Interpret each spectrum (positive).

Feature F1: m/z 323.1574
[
70.0652 (23) <C4H8N+>
79.8864 (14)
86.0963 (15) <C5H12N+>
92.0789 (20)
113.0205 (17) <C3H6NaO3+>
138.0527 (127) <C5H9NNaO2+>
225.0312 (23)
226.1045 (295) <C9H17NNaO4+>
323.1572 (1000) <C14H24N2NaO5+ precursor>
]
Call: Ion C14H24N2NaO5+, likely [M+Na]+ of C14H24N2O5; structure open. Class: Carboxylic acids and derivatives. Estimated probability 0.98. Eluted at 10.1 min.

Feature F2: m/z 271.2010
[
70.0653 (35)
72.0808 (29)
112.1120 (416) <C7H14N+>
116.0708 (158) <C5H10NO2+>
126.1278 (53) <C8H16N+>
128.1073 (31)
133.8636 (22)
172.1331 (1000) <C9H18NO2+>
188.9157 (21)
208.8423 (22)
224.9973 (122)
225.1962 (72) <C13H25N2O+>
253.1937 (29)
271.2015 (894) <C14H27N2O3+ precursor>
]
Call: Ion C14H27N2O3+, likely [M+H]+ of C14H26N2O3; structure open. Class: Carboxylic acids and derivatives. Estimated probability 0.93. Eluted at 10.2 min.

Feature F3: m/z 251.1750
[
58.0654 (24) <C3H8N+>
72.0808 (23) <C4H10N+>
74.0598 (19) <C3H8NO+>
74.0964 (14) <C4H12N+>
86.0963 (842) <C5H12N+>
88.0756 (116) <C4H10NO+ (*[N+]([O-])(CC)CC)>
120.0807 (22) <C8H10N+ (*Nc1c(C)cccc1C)>
130.0862 (311) <C6H12NO2+ (*C(=O)C[N+]([O-])(CC)CC)>
148.0755 (49) <C9H10NO+ (*C(=O)Nc1c(C)cccc1C)>
164.1069 (40) <C10H14NO+ (*CC(=O)Nc1c(C)cccc1C)>
233.1650 (10) <C14H21N2O+>
251.1751 (1000) <C14H23N2O2+ precursor>
]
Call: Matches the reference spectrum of Lidocaine-N-Oxide. Formula C14H22N2O2, ion [M+H]+, structure CC[N+]([O-])(CC)CC(=O)Nc1c(C)cccc1C. Belongs to Organic acids and derivatives / Carboxylic acids and derivatives. Eluted at 10.2 min.

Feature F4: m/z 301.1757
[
57.9585 (28)
69.0336 (34)
70.0653 (94) <C4H8N+>
86.0965 (99) <C5H12N+>
116.0705 (1000) <C5H10NO2+>
119.0495 (46) <C8H7O+>
129.0553 (38)
158.1173 (306) <C8H16NO2+>
177.9236 (39)
186.1137 (53)
253.9564 (37)
254.9573 (95)
254.9916 (44)
255.1752 (55)
260.0909 (36)
283.1689 (50)
]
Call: Ion C14H25N2O5+, likely [M+H]+ of C14H24N2O5; structure open. Class: Carboxylic acids and derivatives. Estimated probability 0.97. Eluted at 10.2 min.
Structure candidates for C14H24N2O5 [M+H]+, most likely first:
- CCC(C)C(NC(=O)C(C)O)C(=O)N1CCCC1C(=O)O (in silico) 14%
- other 86%

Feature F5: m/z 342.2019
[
52.9920 (33)
70.0653 (111) <C4H8N+>
72.0808 (237) <C4H10N+>
84.0444 (44) <C4H6NO+>
86.0964 (1000) <C5H12N+>
114.9223 (46)
118.0863 (205) <C5H12NO2+>
120.0810 (40)
132.1018 (995) <C6H14NO2+>
183.1128 (564) <C9H15N2O2+>
191.8856 (38)
197.1283 (93) <C10H17N2O2+>
211.1077 (87) <C10H15N2O3+>
243.1702 (94) <C12H23N2O3+>
259.8374 (41)
296.1982 (51)
]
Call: Ion C16H28N3O5+, likely [M+H]+ of C16H27N3O5; structure open. Class: Carboxylic acids and derivatives. Estimated probability 0.82. Eluted at 10.2 min.
Structure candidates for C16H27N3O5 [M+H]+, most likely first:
- CC(C)CC(NC(=O)C(NC(=O)C1CCC(=O)N1)C(C)C)C(=O)O (in silico) 9%
- CCC(C)C(NC(=O)C(NC(=O)C1CCC(=O)N1)C(C)C)C(=O)O (in silico) 4%
- other 87%

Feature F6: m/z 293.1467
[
76.0213 (5)
86.0958 (6)
114.9699 (5)
133.1012 (7)
137.0458 (23)
138.0525 (132) <C5H9NNaO2+>
169.1398 (6)
178.0837 (6)
196.0943 (325) <C8H15NNaO3+>
231.9082 (6)
275.1268 (7)
293.1468 (1000) <C13H22N2NaO4+ precursor>
]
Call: Ion C13H22N2NaO4+, likely [M+Na]+ of C13H22N2O4; structure open. Class: Carboxylic acids and derivatives. Estimated probability 0.98. Eluted at 10.3 min.
Structure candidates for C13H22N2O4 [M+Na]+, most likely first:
- CCC(C)C(NC(C)=O)C(=O)N1CCCC1C(=O)O (in silico) 6%
- CC(=O)NC(CC(C)C)C(=O)N1CCCC1C(=O)O 4%
- other 90%

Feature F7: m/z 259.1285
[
56.0498 (219) <C3H6N+>
58.0654 (1000) <C3H8N+>
74.0239 (68) <C2H4NO2+>
84.0444 (207) <C4H6NO+>
86.0962 (316) <C5H12N+>
92.0795 (106)
102.0550 (204) <C4H8NO2+>
126.1274 (348) <C8H16N+>
129.0659 (69) <C5H9N2O2+>
130.0500 (90) <C5H8NO3+>
130.0863 (106) <C6H12NO2+>
132.1025 (259) <C6H14NO2+>
141.1384 (193) <C8H17N2+>
145.0163 (81)
145.0606 (94) <C5H9N2O3+>
147.0768 (106) <C5H11N2O3+>
152.1067 (80) <C9H14NO+>
169.1333 (887) <C9H17N2O+>
213.1230 (643) <C10H17N2O3+>
223.1446 (365)
241.1548 (225)
259.1277 (85) <C11H19N2O5+ precursor>
]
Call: Ion C11H19N2O5+, likely [M+H]+ of C11H18N2O5; structure open. Class: Carboxylic acids and derivatives. Estimated probability 0.71. Eluted at 10.3 min.

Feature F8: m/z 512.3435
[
56.9022 (15)
70.0652 (161) <C4H8N+>
71.0045 (18)
72.0808 (23)
86.0964 (271) <C5H12N+>
89.0597 (109)
133.0858 (41)
146.8302 (18)
173.0921 (1000) <C7H13N2O3+>
199.1804 (175) <C11H23N2O+>
211.1451 (21)
217.1043 (22)
227.1753 (493) <C12H23N2O2+>
257.3206 (19)
286.1758 (133) <C13H24N3O4+>
340.2585 (55) <C18H34N3O3+>
393.2079 (26)
]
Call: Ion C25H46N5O6+, likely [M+H]+ of C25H45N5O6; structure open. Class: Polypeptides. Estimated probability 0.99. Eluted at 10.3 min.

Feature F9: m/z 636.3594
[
70.0653 (62) <C4H8N+>
72.0810 (189) <C4H10N+>
86.0963 (460) <C5H12N+>
132.1020 (366) <C6H14NO2+>
136.0759 (210) <C8H10NO+>
149.9194 (50)
185.1649 (694) <C10H21N2O+>
213.1597 (1000) <C11H21N2O2+>
243.1338 (66) <C11H19N2O4+>
247.1080 (135) <C13H15N2O3+>
265.1182 (243) <C13H17N2O4+>
275.1014 (83)
293.1125 (73) <C14H17N2O5+>
295.1648 (383) <C15H23N2O4+>
342.2026 (474) <C16H28N3O5+>
388.1854 (51) <C20H26N3O5+>
406.1958 (118) <C20H28N3O6+>
422.8119 (51)
424.2077 (120) <C20H30N3O7+>
505.2674 (77)
625.9770 (57)
636.3567 (186) <C31H50N5O9+ precursor>
]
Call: Ion C31H50N5O9+, likely [M+H]+ of C31H49N5O9; structure open. Estimated probability 0.96. Eluted at 10.3 min.

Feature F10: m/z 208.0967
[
65.9106 (21)
96.0873 (21)
120.0807 (1000) <C8H10N+ phenylalanine immonium>
149.0592 (48) <C9H9O2+ (*C(Cc1ccccc1)C(=O)O)>
162.0913 (286) <C10H12NO+>
165.9472 (27)
166.0862 (476) <C9H12NO2+>
180.0058 (24)
180.0215 (64)
184.9696 (31)
190.0861 (32)
190.1075 (33)
196.0138 (24)
208.0945 (32) <C11H14NO3+ precursor>
]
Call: [M+H]+ of C11H13NO3: N-acetylphenylalanine, CC(=O)NC(Cc1ccccc1)C(=O)O. Class: Carboxylic acids and derivatives. Estimated probability 0.90. Eluted at 10.3 min.
Structure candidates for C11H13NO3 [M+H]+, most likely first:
- N-acetylphenylalanine, CC(=O)NC(Cc1ccccc1)C(=O)O 90%
- other 10%

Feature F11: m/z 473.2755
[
58.9963 (39)
70.0652 (1000) <C4H8N+>
73.0729 (55)
86.0963 (331) <C5H12N+>
98.0600 (70) <C5H8NO+>
120.0808 (65) <C8H10N+>
126.0551 (111) <C6H8NO2+>
130.0505 (53) <C5H8NO3+>
144.1520 (42)
183.1493 (869) <C10H19N2O+>
211.1439 (742) <C11H19N2O2+>
219.1140 (43)
263.1387 (697) <C14H19N2O3+>
297.1668 (92)
360.1917 (913) <C19H26N3O4+>
398.8859 (61)
460.6732 (48)
473.2744 (199) <C25H37N4O5+ precursor>
]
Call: Ion C25H37N4O5+, likely [M+H]+ of C25H36N4O5; structure open. Class: Polypeptides. Estimated probability 0.97. Eluted at 10.4 min.
Structure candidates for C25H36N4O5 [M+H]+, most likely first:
- CCC(C)C(N)C(=O)N1CCCC1C(=O)N1CCCC1C(=O)NC(Cc1ccccc1)C(=O)O (in silico) 12%
- CC(C)CC(N)C(=O)N1CCCC1C(=O)N1CCCC1C(=O)NC(Cc1ccccc1)C(=O)O (in silico) 6%
- other 82%

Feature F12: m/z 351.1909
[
69.0699 (30)
70.0652 (13)
86.0964 (1000) <C5H12N+>
92.0812 (11)
103.0544 (12)
120.0807 (661) <C8H10N+>
204.1233 (129) <C9H18NO4+>
233.1646 (69) <C14H21N2O+>
238.0819 (18)
238.1071 (811) <C12H16NO4+>
238.1325 (15)
261.1594 (17)
351.1893 (87) <C18H27N2O5+ precursor>
]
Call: Ion C18H27N2O5+, likely [M+H]+ of C18H26N2O5; structure open. Class: Carboxylic acids and derivatives. Estimated probability 0.91. Eluted at 10.4 min.

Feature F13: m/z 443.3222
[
55.0545 (42) <C4H7+>
70.0653 (48) <C4H8N+>
72.0808 (852) <C4H10N+>
86.0963 (1000) <C5H12N+>
92.0794 (47)
132.1021 (51) <C6H14NO2+>
136.0759 (66) <C8H10NO+>
171.1491 (371) <C9H19N2O+>
185.1647 (701) <C10H21N2O+>
199.1441 (545) <C10H19N2O2+>
208.0601 (34)
213.1388 (39)
213.1595 (989) <C11H21N2O2+>
231.1702 (732) <C11H23N2O3+>
245.1858 (432) <C12H25N2O3+>
249.1598 (69)
250.1627 (103)
267.2059 (41) <C15H27N2O2+>
312.2281 (184) <C16H30N3O3+>
407.2067 (32)
]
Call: Ion C22H43N4O5+, likely [M+H]+ of C22H42N4O5; structure open. Class: Polypeptides. Estimated probability 0.97. Eluted at 10.4 min.
Structure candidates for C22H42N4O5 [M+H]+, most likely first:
- CC(C)CC(NC(=O)C(NC(=O)C(CC(C)C)NC(=O)C(N)C(C)C)C(C)C)C(=O)O 11%
- other 89%

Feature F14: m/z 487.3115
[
69.0699 (20)
70.0651 (15)
84.0807 (10)
86.0963 (1000) <C5H12N+>
89.0230 (17)
89.0596 (25)
102.0549 (21)
132.1017 (85) <C6H14NO2+>
133.0853 (10)
197.1276 (32)
199.1802 (10)
215.1388 (431) <C10H19N2O3+>
225.1230 (19)
243.1336 (990) <C11H19N2O4+>
245.1856 (533) <C12H25N2O3+>
245.2117 (13)
311.1837 (20)
328.2239 (11)
356.2176 (126) <C17H30N3O5+>
374.2271 (25)
451.2287 (12)
]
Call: Ion C23H43N4O7+, likely [M+H]+ of C23H42N4O7; structure open. Estimated probability 0.93. Eluted at 10.4 min.
Structure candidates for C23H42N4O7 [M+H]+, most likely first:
- CCC(C)C(N)C(=O)NC(CCC(=O)O)C(=O)NC(C(=O)NC(CC(C)C)C(=O)O)C(C)CC (in silico) 6%
- CCC(C)C(N)C(=O)NC(CCC(=O)O)C(=O)NC(C(=O)NC(C(=O)O)C(C)CC)C(C)CC (in silico) 5%
- other 89%

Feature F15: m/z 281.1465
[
86.0965 (43) <C5H12N+>
96.8811 (14)
120.0806 (30) <C8H10N+>
168.0631 (380) <C6H11NNaO3+>
191.9868 (21)
205.9948 (25)
206.9983 (107)
230.9324 (16)
234.9933 (59)
235.0268 (18)
281.1471 (1000) <C12H22N2NaO4+ precursor>
]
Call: Ion C12H22N2NaO4+, likely [M+Na]+ of C12H22N2O4; structure open. Class: Carboxylic acids and derivatives. Estimated probability 0.96. Eluted at 10.4 min.

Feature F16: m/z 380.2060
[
60.0810 (82) <C3H10N+>
85.0283 (226) <C4H5O2+>
117.0687 (15)
144.1017 (31)
145.1011 (53) <C11H13+>
154.0839 (19)
173.0960 (56) <C12H13O+>
191.1066 (83) <C12H15O2+>
267.1677 (49)
275.1274 (780) <C16H19O4+>
380.2071 (1000) <C20H30NO6+ precursor>
]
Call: Ion C20H30NO6+, likely [M+H]+ of C20H29NO6; structure open. Class: Fatty Acyls. Estimated probability 0.96. Eluted at 10.4 min.
Structure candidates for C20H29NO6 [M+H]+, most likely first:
- CC(Cc1ccc(C(C)C(=O)O)cc1)C(=O)OC(CC(=O)[O-])C[N+](C)(C)C (in silico) 12%
- CC(Cc1ccc(C(C)C(=O)OC(CC(=O)[O-])C[N+](C)(C)C)cc1)C(=O)O (in silico) 6%
- other 82%

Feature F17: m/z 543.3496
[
70.0652 (68) <C4H8N+>
86.0963 (1000) <C5H12N+>
120.0807 (54) <C8H10N+>
132.1019 (36)
157.1335 (382) <C8H17N2O+>
185.1285 (638) <C9H17N2O2+>
187.1077 (43) <C8H15N2O3+>
200.1382 (99)
211.1079 (60) <C10H15N2O3+>
212.0909 (52) <C10H14NO4+>
228.1342 (444) <C10H18N3O3+>
229.1183 (181) <C10H17N2O4+>
246.1445 (441) <C10H20N3O4+>
253.1926 (43)
296.1961 (69) <C15H26N3O3+>
298.2122 (154) <C15H28N3O3+>
299.1723 (46)
300.1546 (81) <C13H22N3O5+>
342.2018 (79) <C16H28N3O5+>
359.2299 (238)
412.2526 (58)
413.2404 (189)
]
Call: Ion C25H47N6O7+, likely [M+H]+ of C25H46N6O7; structure open. Estimated probability 0.97. Eluted at 10.5 min.

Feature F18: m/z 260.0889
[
57.0281 (7)
86.0963 (24) <C5H12N+>
87.0998 (10)
113.0208 (127) <C3H6NaO3+>
142.0629 (171) <C8H9NNa+>
188.0683 (29) <C9H11NNaO2+>
214.0762 (8)
260.0892 (1000) <C12H15NNaO4+ precursor>
]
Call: [M+Na]+ of C12H15NO4: N-lactoyl-phenylalanine, CC(O)C(=O)NC(Cc1ccccc1)C(=O)O. Class: Carboxylic acids and derivatives. Estimated probability 0.93. Eluted at 10.5 min.
Structure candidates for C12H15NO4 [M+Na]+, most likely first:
- N-lactoyl-phenylalanine, CC(O)C(=O)NC(Cc1ccccc1)C(=O)O 93%
- other 7%

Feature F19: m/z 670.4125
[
70.0651 (299) <C4H8N+>
86.0963 (72) <C5H12N+>
183.1491 (314) <C10H19N2O+>
187.1437 (44) <C9H19N2O2+>
211.1439 (330) <C11H19N2O2+>
215.1390 (41) <C10H19N2O3+>
228.1342 (91) <C10H18N3O3+>
229.1180 (117) <C10H17N2O4+>
246.1445 (362) <C10H20N3O4+>
294.1808 (87) <C15H24N3O3+>
312.1915 (52) <C15H26N3O4+>
325.1866 (306)
326.1707 (175) <C15H24N3O5+>
343.1969 (41)
359.2283 (55) <C16H31N4O5+>
397.2813 (40) <C20H37N4O4+>
411.2601 (44)
425.2770 (44)
438.2696 (44)
439.2544 (71) <C21H35N4O6+>
456.2812 (1000) <C21H38N5O6+>
652.4011 (59) <C31H54N7O8+>
]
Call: Ion C31H56N7O9+, likely [M+H]+ of C31H55N7O9; structure open. Estimated probability 0.99. Eluted at 10.5 min.

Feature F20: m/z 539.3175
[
70.0652 (427) <C4H8N+>
86.0963 (108) <C5H12N+>
87.0553 (34)
183.1492 (296) <C10H19N2O+>
187.1438 (61) <C9H19N2O2+>
211.1441 (368) <C11H19N2O2+>
215.1390 (58) <C10H19N2O3+>
228.1342 (86) <C10H18N3O3+>
228.1694 (42)
294.1805 (48) <C15H24N3O3+>
297.1922 (71) <C14H25N4O3+>
311.1714 (36)
312.1924 (35)
325.1868 (1000) <C15H25N4O4+>
410.2759 (54) <C20H36N5O4+>
426.2348 (73) <C19H32N5O6+>
438.2704 (65) <C21H36N5O5+>
504.2813 (61) <C25H38N5O6+>
511.3209 (36)
521.3074 (85) <C25H41N6O6+>
522.2906 (39)
539.3215 (88) <C25H43N6O7+ precursor>
]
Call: Ion C25H43N6O7+, likely [M+H]+ of C25H42N6O7; structure open. Class: Carboxylic acids and derivatives. Estimated probability 1.00. Eluted at 10.5 min.

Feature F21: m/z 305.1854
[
58.0654 (13)
70.0652 (48) <C4H8N+>
72.0807 (21)
86.0963 (66) <C5H12N+>
87.0995 (10)
95.0856 (18)
112.1120 (258) <C7H14N+>
158.1180 (15)
160.1117 (51) <C11H14N+>
183.1479 (12)
187.1450 (12)
206.1174 (1000) <C12H16NO2+>
259.1794 (24)
273.0003 (28)
288.0024 (15)
305.1854 (349) <C17H25N2O3+ precursor>
]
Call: Ion C17H25N2O3+, likely [M+H]+ of C17H24N2O3; structure open. Estimated probability 0.88. Eluted at 10.5 min.
Structure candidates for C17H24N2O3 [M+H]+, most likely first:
- CC(C)C1NC(C)(C)N(C(Cc2ccccc2)C(=O)O)C1=O (in silico) 13%
- other 87%

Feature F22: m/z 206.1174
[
58.0654 (26)
103.0541 (16)
107.0492 (18)
116.0527 (28)
120.0808 (97) <C8H10N+>
131.0490 (30)
160.1120 (1000) <C11H14N+>
164.0783 (11)
206.1176 (876) <C12H16NO2+ precursor>
]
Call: Ion formula C12H16NO2+; adduct and structure open. Class: Carboxylic acids and derivatives. Estimated probability 1.00. Eluted at 10.5 min.

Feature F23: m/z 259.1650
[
51.0027 (29)
52.0719 (31)
52.9773 (29)
72.0807 (168) <C4H10N+>
86.0964 (1000) <C5H12N+>
92.0808 (40)
100.0756 (99) <C5H10NO+>
118.0859 (59) <C5H12NO2+>
132.1019 (485) <C6H14NO2+>
146.1172 (244) <C7H16NO2+>
163.9770 (42)
184.7974 (38)
197.2108 (37)
241.1184 (45)
]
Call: Ion C12H23N2O4+, likely [M+H]+ of C12H22N2O4; structure open. Class: Carboxylic acids and derivatives. Estimated probability 0.96. Eluted at 10.6 min.
Structure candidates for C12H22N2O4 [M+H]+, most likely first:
- CCC(C)C(NC(=O)C(NC=O)C(C)C)C(=O)O (in silico) 7%
- CCC(C)C(NC=O)C(=O)NC(C(=O)O)C(C)C (in silico) 3%
- other 90%

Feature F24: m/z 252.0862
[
92.0816 (11)
105.0335 (1000) <C7H5O+>
134.0601 (124) <C8H8NO+>
162.0548 (279) <C9H8NO2+>
205.9951 (33)
234.0752 (43) <C12H12NO4+>
252.0868 (15) <C12H14NO5+ precursor>
]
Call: Ion C12H14NO5+, likely [M+H]+ of C12H13NO5; structure open. Estimated probability 1.00. Eluted at 10.6 min.
Structure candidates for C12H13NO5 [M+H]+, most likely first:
- CC(OC(=O)CNC(=O)c1ccccc1)C(=O)O (in silico) 15%
- other 85%

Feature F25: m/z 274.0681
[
60.0810 (21)
85.0284 (138) <C4H5O2+>
85.1010 (13)
90.0229 (7)
105.1161 (6)
113.0208 (21) <C3H6NaO3+>
113.0961 (12)
126.0908 (6)
146.1787 (7)
178.9785 (7)
201.7992 (6)
202.0472 (113) <C9H9NNaO3+>
215.1276 (64)
227.9981 (31)
274.0683 (1000) <C12H13NNaO5+ precursor>
]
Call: Ion C12H13NNaO5+, likely [M+Na]+ of C12H13NO5; structure open. This ion alone may not settle the call. Estimated probability 0.93. Eluted at 10.6 min.

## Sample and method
Sample origin: Homo sapiens
Material: vaginal fluid
Method: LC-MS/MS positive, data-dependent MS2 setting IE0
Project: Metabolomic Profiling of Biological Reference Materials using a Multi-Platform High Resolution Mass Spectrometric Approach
Tags: Metabolomics, Biofluid
